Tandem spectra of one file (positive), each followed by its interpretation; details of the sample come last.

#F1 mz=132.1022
[69.0702 : 6 (C5H9+ loss of CH5NO2), 72.9375 : 10, 86.0602 : 6 (C4H8NO+ loss of C2H6O), 86.0966 : 100 (C5H12N+ loss of CH2O2), 87.0442 : 10 (C4H7O2+ loss of C2H7N), 87.0999 : 6, 106.9921 : 9, 113.9638 : 8, 125.0026 : 7, 132.1024 : 9 (C6H14NO2+ precursor)]
Ion C6H14NO2+, likely [M+H]+ of C6H13NO2; structure open. Likely class: Carboxylic acids and derivatives. Eluted at 6 s.
Candidates for C6H13NO2 [M+H]+, with the chance of each: Leucine, CC(C)CC(N)C(=O)O 27% | Isoleucine, CCC(C)C(N)C(=O)O 7% | Norleucine, CCCCC(N)C(=O)O 3% | none of these 63%

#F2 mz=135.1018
[55.9349 : 17, 59.0497 : 10 (C3H7O+ loss of C3H8O2), 73.0288 : 19 (C3H5O2+ loss of C3H10O), 73.0651 : 100 (C4H9O+ loss of C2H6O2), 79.0546 : 5, 80.0497 : 5, 89.0599 : 12 (C4H9O2+ loss of C2H6O), 90.9479 : 10, 91.0543 : 37, 97.0076 : 5]
Ion C6H15O3+, likely [M+H]+ of C6H14O3; structure open. Likely class: Organooxygen compounds. Eluted at 11 s.

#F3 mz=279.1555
[72.0811 : 20 (C4H10N+), 84.0809 : 20 (C5H10N+ loss of C6H13NO6), 118.0864 : 21 (C5H12NO2+ loss of C6H11NO4), 130.0866 : 24 (C6H12NO2+ loss of C5H11NO4), 196.0973 : 17 (C10H14NO3+ loss of CH9NO3), 216.1233 : 45 (C10H18NO4+ loss of CH5NO2), 234.1338 : 13 (C10H20NO5+ loss of CH3NO), 244.1182 : 47 (C11H18NO5+ loss of H2O + NH3), 262.0924 : 18, 262.1288 : 100 (C11H20NO6+ loss of NH3)]
Ion C11H23N2O6+, likely [M+H]+ of C11H22N2O6; structure open. Eluted at 15 s.

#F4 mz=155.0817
[95.0604 : 41 (C5H7N2+ loss of C2H4O2), 109.0762 : 5 (C6H9N2+ loss of CH2O2), 110.0715 : 22, 137.0713 : 100 (C7H9N2O+ loss of H2O), 138.0746 : 8, 155.0817 : 33 (C7H11N2O2+ precursor)]
Ion C7H11N2O2+, likely [M+H]+ of C7H10N2O2; structure open. Eluted at 15 s.
Candidates for C7H10N2O2 [M+H]+, with the chance of each: 3-(1-methylimidazol-4-yl)propanoic acid, Cn1cnc(CCC(=O)O)c1 13% | none of these 87%

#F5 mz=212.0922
[111.0442 : 6 (C6H7O2+ from *c1ccc(O)c(O)c1), 123.0443 : 7 (C7H7O2+ from *Cc1ccc(O)c(O)c1), 139.0393 : 88 (C7H7O3+ loss of C3H7NO), 140.0426 : 8, 149.0599 : 4 (C9H9O2+ loss of CH5NO2), 151.0756 : 5 (C9H11O2+ loss of CH3NO2), 166.0864 : 100 (C9H12NO2+ loss of CH2O2), 167.0898 : 11, 195.0657 : 24 (C10H11O4+ loss of NH3), 212.0921 : 15 (C10H14NO4+ precursor)]
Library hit: methyldopa; C10H13NO4; [M+H]+; CC(N)(Cc1ccc(O)c(O)c1)C(=O)O. Class: Phenylpropanoids and polyketides / Phenylpropanoic acids. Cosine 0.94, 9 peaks. Eluted at 16 s.

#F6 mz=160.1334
[55.0548 : 9 (C4H7+ loss of C4H11NO2), 60.0812 : 26 (C3H10N+ loss of C5H8O2), 70.0655 : 6 (C4H8N+ loss of C4H10O2), 83.0493 : 4 (C5H7O+ loss of C3H11NO), 101.0599 : 41 (C5H9O2+ loss of C3H9N), 113.0711 : 2, 114.0916 : 3 (C6H12NO+ loss of C2H6O), 126.0916 : 3 (C7H12NO+ loss of CH6O), 142.0865 : 2, 160.1333 : 100 (C8H18NO2+ precursor)]
The ion is C8H18NO2+. Eluted at 16 s.

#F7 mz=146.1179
[60.0813 : 26 (C3H10N+ loss of C4H6O2), 84.0446 : 88 (C4H6NO+ loss of C3H10O), 84.0809 : 100 (C5H10N+ loss of C2H6O2), 87.0442 : 51 (C4H7O2+ loss of C3H9N), 102.0551 : 27 (C4H8NO2+ loss of C3H8), 130.0502 : 36, 130.0866 : 44 (C6H12NO2+ loss of CH4), 146.1178 : 63 (C7H16NO2+ precursor)]
The ion is C7H16NO2+. Eluted at 16 s.

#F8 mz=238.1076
[88.0394 : 18 (C3H6NO2+ loss of C9H10O2), 139.0393 : 5 (C7H7O3+ loss of C5H9NO), 151.0756 : 22 (C9H11O2+ loss of C3H5NO2), 175.0757 : 12 (C11H11O2+ loss of CH5NO2), 192.1023 : 100 (C11H14NO2+ loss of CH2O2), 193.1059 : 12, 238.1076 : 90 (C12H16NO4+ precursor)]
The ion is C12H16NO4+. Likely class: Tetrahydroisoquinolines. Eluted at 16 s.

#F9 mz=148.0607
[56.0500 : 6 (C3H6N+ loss of C2H4O4), 84.0445 : 100 (C4H6NO+ loss of CH2O2 + H2O), 84.0809 : 33, 85.0479 : 5, 88.0394 : 4, 102.0551 : 33 (C4H8NO2+ loss of CH2O2), 104.0529 : 4, 130.0502 : 32 (C5H8NO3+ loss of H2O), 130.0866 : 14, 148.0607 : 7 (C5H10NO4+ precursor)]
glutamic acid, C5H9NO4, [M+H]+, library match (level 2). SMILES NC(CCC(=O)O)C(=O)O. Class: Organic acids and derivatives / Carboxylic acids and derivatives. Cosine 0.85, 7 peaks. Eluted at 17 s.

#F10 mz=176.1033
[70.0655 : 62 (C4H8N+ loss of C2H6N2O3), 98.0601 : 9, 101.0598 : 12, 113.0711 : 60 (C5H9N2O+ loss of CH5NO2), 114.0551 : 12 (C5H8NO2+ loss of CH6N2O), 115.0868 : 25 (C5H11N2O+ loss of CH3NO2), 116.0708 : 21 (C5H10NO2+ loss of CH4N2O), 140.1073 : 17, 159.0765 : 100 (C6H11N2O3+ loss of NH3), 160.0798 : 7]
Level 3: C6H13N3O3 | [M+H]+ | Citrulline or isomer | NC(=O)NCCCC(N)C(=O)O. Compound class: Carboxylic acids and derivatives. Eluted at 18 s.

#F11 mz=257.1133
[124.0396 : 2 (C6H6NO2+ loss of C5H11NO3), 141.0662 : 39 (C6H9N2O2+ loss of C5H8O3), 142.0694 : 3, 257.1133 : 100 (C11H17N2O5+ precursor)]
Ion C11H17N2O5+, likely [M+H]+ of C11H16N2O5; structure open. Likely class: Pyrimidine nucleosides. Eluted at 18 s.
Candidates for C11H16N2O5 [M+H]+, with the chance of each: edoxudine, CCc1cn(C2CC(O)C(CO)O2)c(=O)[nH]c1=O 27% | none of these 73%

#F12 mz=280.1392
[72.0811 : 18 (C4H10N+), 84.0809 : 20 (C5H10N+ loss of C6H12O7), 118.0864 : 18 (C5H12NO2+ loss of C6H10O5), 130.0866 : 21 (C6H12NO2+ loss of C5H10O5), 196.0973 : 17 (C10H14NO3+ loss of CH8O4), 216.1232 : 40 (C10H18NO4+ loss of CH2O2 + H2O), 244.1181 : 42 (C11H18NO5+ loss of 2 H2O), 262.0923 : 18, 262.1287 : 100 (C11H20NO6+ loss of H2O), 280.1394 : 17 (C11H22NO7+ precursor)]
Ion C11H22NO7+, likely [M+H]+ of C11H21NO7; structure open. Likely class: Carboxylic acids and derivatives. Eluted at 18 s.
Candidates for C11H21NO7 [M+H]+, with the chance of each: CC(C)C(NCC(=O)C(O)C(O)C(O)CO)C(=O)O 14% | N-(1-Deoxy-1-fructosyl)valine, CC(C)C(NCC1(O)OC(CO)C(O)C1O)C(=O)O 11% | N-(1-deoxy-fructopyranos-1-yl)-valine betaine, CC(C)C(NCC1(O)OCC(O)C(O)C1O)C(=O)O 9% | none of these 66%

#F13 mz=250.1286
[72.0811 : 18 (C4H10N+ loss of C6H10O6), 131.0580 : 9, 168.1021 : 15 (C9H14NO2+ loss of CH6O4), 186.1129 : 77 (C9H16NO3+ loss of CH2O2 + H2O), 196.0973 : 10 (C10H14NO3+ loss of 3 H2O), 204.1234 : 23 (C9H18NO4+ loss of CH2O2), 214.1077 : 44 (C10H16NO4+ loss of 2 H2O), 232.1181 : 100 (C10H18NO5+ loss of H2O), 233.1216 : 11, 250.1288 : 17 (C10H20NO6+ precursor)]
Ion C10H20NO6+, likely [M+H]+ of C10H19NO6; structure open. Likely class: Carboxylic acids and derivatives. Eluted at 18 s.
Candidates for C10H19NO6 [M+H]+, with the chance of each: CC(C)C(NCC1(O)OCC(O)C1O)C(=O)O (in silico) 14% | CC(C)C(NCC(=O)C(O)C(O)CO)C(=O)O 13% | O=C(O)CCCCNCC1(O)OCC(O)C1O 4% | none of these 69%

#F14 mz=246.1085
[70.0655 : 20 (C4H8N+ loss of C5H8N2O5), 72.0811 : 48 (C4H10N+ loss of C5H6N2O5), 84.0809 : 18 (C5H10N+ loss of C4H6N2O5), 86.0965 : 11 (C5H12N+ loss of C4H4N2O5), 116.0708 : 16 (C5H10NO2+ loss of C4H6N2O3), 132.0771 : 21 (C4H10N3O2+ loss of C5H6O3), 148.0607 : 17 (C5H10NO4+ loss of C4H6N2O), 186.0877 : 24 (C7H12N3O3+ loss of C2H4O2), 227.1027 : 9, 246.1086 : 100 (C9H16N3O5+ precursor)]
The ion is C9H16N3O5+. Eluted at 19 s.

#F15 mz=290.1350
[72.0811 : 10 (C4H10N+), 84.0810 : 13 (C5H10N+), 87.0442 : 4 (C4H7O2+), 129.1026 : 29 (C6H13N2O+ loss of C5H7NO5), 130.0866 : 5 (C6H12NO2+ loss of C5H8N2O4), 146.0927 : 13 (C5H12N3O2+ loss of C6H8O4), 157.0974 : 6 (C7H13N2O2+ loss of C4H7NO4), 200.1035 : 14 (C8H14N3O3+ loss of C3H6O3), 272.1245 : 7 (C11H18N3O5+ loss of H2O), 290.1350 : 100 (C11H20N3O6+ precursor)]
The ion is C11H20N3O6+. Eluted at 19 s.

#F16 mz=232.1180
[72.0811 : 27 (C4H10N+ loss of C6H8O5), 86.0966 : 100 (C5H12N+ loss of C5H6O5), 88.0758 : 13 (C4H10NO+ loss of C6H8O4), 129.1025 : 16, 152.0708 : 18 (C8H10NO2+ loss of C2H8O3), 168.1021 : 10 (C9H14NO2+ loss of CH2O2 + H2O), 186.1129 : 29 (C9H16NO3+ loss of CH2O2), 198.0766 : 13 (C9H12NO4+ loss of CH6O), 214.1079 : 12 (C10H16NO4+ loss of H2O), 232.1184 : 17 (C10H18NO5+ precursor)]
The ion is C10H18NO5+. Likely class: Carboxylic acids and derivatives. Eluted at 20 s.

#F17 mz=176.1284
[70.0655 : 27 (C4H8N+ loss of C4H10O3), 72.0811 : 100 (C4H10N+ loss of C4H8O3), 113.0711 : 26, 116.0708 : 15 (C5H10NO2+ loss of C3H8O), 118.0864 : 66 (C5H12NO2+ loss of C3H6O), 129.1025 : 72, 130.1059 : 10, 140.1074 : 15 (C8H14NO+ loss of 2 H2O), 159.0766 : 41, 176.1285 : 27 (C8H18NO3+ precursor)]
Ion C8H18NO3+, likely [M+H]+ of C8H17NO3; structure open. Eluted at 21 s.
Candidates for C8H17NO3 [M+H]+, with the chance of each: 5-(2-hydroxypropylamino)pentanoic acid, CC(O)CNCCCCC(=O)O 33% | 5-(1-hydroxypropan-2-ylamino)pentanoic acid, CC(CO)NCCCCC(=O)O 6% | none of these 61%

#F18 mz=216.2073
[72.0811 : 38 (C4H10N+ loss of C7H16N2O), 84.0810 : 82 (C5H10N+ loss of C6H16N2O), 116.0708 : 31, 128.1073 : 43 (C7H14NO+ loss of C4H12N2), 129.1026 : 100 (C6H13N2O+ loss of C5H13N), 130.0866 : 49, 147.1131 : 34, 199.1810 : 17 (C11H23N2O+ loss of NH3), 200.1286 : 20, 216.2073 : 22 (C11H26N3O+ precursor)]
Ion C11H26N3O+, likely [M+H]+ of C11H25N3O; structure open. Likely class: Carboximidic acids and derivatives. Eluted at 21 s.

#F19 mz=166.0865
[56.0500 : 3 (C3H6N+ loss of C6H6O2), 74.0239 : 2 (C2H4NO2+ loss of C7H8), 103.0544 : 7 (C8H7+ loss of CH5NO2), 121.0651 : 7 (C8H9O+ loss of CH3NO), 123.0443 : 5 (C7H7O2+ loss of C2H5N), 131.0495 : 18 (C9H7O+ loss of H2O + NH3), 132.0528 : 2, 148.0760 : 5 (C9H10NO+ loss of H2O), 149.0600 : 12 (C9H9O2+ loss of NH3), 166.0865 : 100 (C9H12NO2+ precursor)]
The ion is C9H12NO2+. Eluted at 21 s.

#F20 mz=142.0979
[56.9428 : 10, 58.0657 : 21 (C3H8N+ loss of C3H4N2O), 72.0811 : 67 (C4H10N+ loss of C2H2N2O), 72.9375 : 18, 95.0605 : 24 (C5H7N2+ loss of CH5NO), 98.0602 : 14 (C5H8NO+ loss of CH4N2), 113.9640 : 55, 114.1029 : 27 (C5H12N3+ loss of CO), 131.9747 : 11, 142.0979 : 100 (C6H12N3O+ precursor)]
The ion is C6H12N3O+. Eluted at 22 s.
Candidates for C6H11N3O [M+H]+, with the chance of each: 2-imino-1,5,5-trimethylimidazolidin-4-one, CN1C(=N)NC(=O)C1(C)C 31% | none of these 69%

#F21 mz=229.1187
[70.0655 : 43 (C4H8N+ loss of C6H9NO4), 72.0811 : 91 (C4H10N+ loss of C6H7NO4), 84.0446 : 65 (C4H6NO+ loss of C6H11NO3), 100.0758 : 27 (C5H10NO+ loss of C5H7NO3), 114.0665 : 32, 118.0865 : 53 (C5H12NO2+ loss of C5H5NO2), 142.0866 : 51 (C7H12NO2+ loss of C3H5NO2), 183.1133 : 96 (C9H15N2O2+ loss of CH2O2), 211.1082 : 26 (C10H15N2O3+ loss of H2O), 229.1186 : 100 (C10H17N2O4+ precursor)]
The ion is C10H17N2O4+. Likely class: Carboxylic acids and derivatives. Eluted at 22 s.

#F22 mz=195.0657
[96.0445 : 9, 101.0599 : 5, 111.0443 : 28 (C6H7O2+ loss of C4H4O2), 123.0443 : 13 (C7H7O2+ loss of C3H4O2), 139.0394 : 100 (C7H7O3+ loss of C3H4O), 140.0427 : 8]
Ion C10H11O4+, likely [M+H]+ of C10H10O4; structure open. Eluted at 22 s.

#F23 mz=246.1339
[72.0811 : 34 (C4H10N+ loss of C7H10O5), 84.0446 : 21 (C4H6NO+ loss of C7H14O4), 86.0966 : 100 (C5H12N+ loss of C6H8O5), 118.0865 : 23 (C5H12NO2+ loss of C6H8O3), 131.0581 : 18, 183.1133 : 46, 200.1287 : 80 (C10H18NO3+ loss of CH2O2), 228.1235 : 34 (C11H18NO4+ loss of H2O), 229.1181 : 24, 246.1339 : 35 (C11H20NO5+ precursor)]
The ion is C11H20NO5+. Likely class: Carboxylic acids and derivatives. Eluted at 22 s.

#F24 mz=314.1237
[114.0552 : 18 (C5H8NO2+), 123.0444 : 17 (C7H7O2+ loss of C7H13NO5), 131.0581 : 15, 136.0762 : 25 (C8H10NO+ loss of C6H10O6), 165.0549 : 31 (C9H9O3+ loss of C5H11NO4), 250.1076 : 78 (C13H16NO4+ loss of CH2O2 + H2O), 268.1179 : 14 (C13H18NO5+ loss of CH2O2), 278.1026 : 45 (C14H16NO5+ loss of 2 H2O), 296.1132 : 100 (C14H18NO6+ loss of H2O), 297.1172 : 18]
Ion C14H20NO7+, likely [M+H]+ of C14H19NO7; structure open. Likely class: Carboxylic acids and derivatives. Eluted at 23 s.
Candidates for C14H19NO7 [M+H]+, with the chance of each: O=C(O)C(Cc1ccc(O)cc1)NCC1(O)OCC(O)C1O (in silico) 13% | O=C(O)C(Cc1ccc(O)cc1)NCC(=O)C(O)C(O)CO (in silico) 6% | none of these 81%

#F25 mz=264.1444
[86.0966 : 26 (C5H12N+ loss of C6H10O6), 122.0715 : 8, 131.0581 : 16, 182.1180 : 16 (C10H16NO2+ loss of CH6O4), 200.1287 : 100 (C10H18NO3+ loss of CH2O2 + H2O), 201.1321 : 12, 218.1390 : 28 (C10H20NO4+ loss of CH2O2), 228.1234 : 60 (C11H18NO4+ loss of 2 H2O), 246.1339 : 88 (C11H20NO5+ loss of H2O), 247.1374 : 12]
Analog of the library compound (CC(C)CC(NC(C=O)C(O)C(O)C(O)CO)C(=O)O); mass difference -30.0106, -CH2O. So [M+H]+ of C11H21NO6. The scaffold is a hypothesis. Eluted at 23 s.

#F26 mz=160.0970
[60.0812 : 23 (C3H10N+ loss of C4H4O3), 70.0655 : 11 (C4H8N+ loss of C3H6O3), 86.0602 : 13 (C4H8NO+ loss of C3H6O2), 86.0966 : 14 (C5H12N+ loss of C2H2O3), 98.0602 : 56 (C5H8NO+ loss of C2H6O2), 101.0599 : 49 (C5H9O2+ loss of C2H5NO), 113.9640 : 40, 131.9746 : 12, 142.0866 : 100 (C7H12NO2+ loss of H2O), 160.0970 : 44 (C7H14NO3+ precursor)]
Ion C7H14NO3+, likely [M+H]+ of C7H13NO3; structure open. Eluted at 23 s.
Candidates for C7H13NO3 [M+H]+, with the chance of each: 1-(2,3-dihydroxypropyl)pyrrolidin-2-one, O=C1CCCN1CC(O)CO (in silico) 12% | none of these 88%

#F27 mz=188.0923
[72.0811 : 26 (C4H10N+ loss of C4H4O4), 74.0604 : 15 (C3H8NO+ loss of C5H6O3), 84.0446 : 69 (C4H6NO+ loss of C4H8O3), 86.0966 : 73 (C5H12N+ loss of C3H2O4), 124.0760 : 16 (C7H10NO+ loss of CH2O2 + H2O), 130.0503 : 20 (C5H8NO3+ loss of C3H6O), 142.0867 : 25 (C7H12NO2+ loss of CH2O2), 142.1230 : 75, 170.0814 : 100 (C8H12NO3+ loss of H2O), 188.0923 : 14 (C8H14NO4+ precursor)]
The ion is C8H14NO4+. Likely class: Carboxylic acids and derivatives. Eluted at 24 s.

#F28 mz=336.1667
[148.0620 : 5 (C6H6N5+ loss of C9H16O4), 220.1195 : 100 (C10H14N5O+ loss of C5H8O3), 221.1234 : 11, 336.1670 : 12 (C15H22N5O4+ precursor)]
Ion C15H22N5O4+, likely [M+H]+ of C15H21N5O4; structure open. Likely class: Purine nucleosides. Eluted at 25 s.

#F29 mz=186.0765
[84.0446 : 11 (C4H6NO+ loss of C4H6O3), 112.0759 : 21 (C6H10NO+ loss of C2H2O3), 116.0709 : 10 (C5H10NO2+ loss of C3H2O2), 123.0807 : 8, 140.0710 : 100 (C7H10NO2+ loss of CH2O2), 142.1230 : 16, 167.0818 : 9, 169.0610 : 9, 170.0814 : 12, 186.0766 : 17 (C8H12NO4+ precursor)]
The ion is C8H12NO4+. Eluted at 26 s.
Candidates for C8H11NO4 [M+H]+, with the chance of each: 1-(2-oxopropanoyl)pyrrolidine-2-carboxylic acid, CC(=O)C(=O)N1CCCC1C(=O)O 23% | none of these 77%

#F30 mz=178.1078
[69.0703 : 39 (C5H9+ loss of C2H7NO4), 73.0287 : 12 (C3H5O2+ loss of C4H11NO2), 85.0286 : 11 (C4H5O2+ loss of C3H11NO2), 85.0650 : 23 (C5H9O+ loss of C2H7NO3), 97.0649 : 74 (C6H9O+ loss of CH7NO3), 113.0599 : 58 (C6H9O2+ loss of CH7NO2), 125.0600 : 68 (C7H9O2+ loss of 2 H2O + NH3), 131.0706 : 22 (C6H11O3+ loss of CH5NO), 143.0706 : 100 (C7H11O3+ loss of H2O + NH3), 161.0810 : 10 (C7H13O4+ loss of NH3)]
Ion C7H16NO4+, likely [M+NH4]+ of C7H12O4; structure open. Eluted at 26 s.

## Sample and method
Organism: Homo sapiens
Mass spectrometer: Q Exactive
Study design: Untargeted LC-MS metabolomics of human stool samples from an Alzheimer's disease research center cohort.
Sample metadata: material: stool
Project: U19 Stanford ADRC Samples
Tags: metabolomics, stool samples
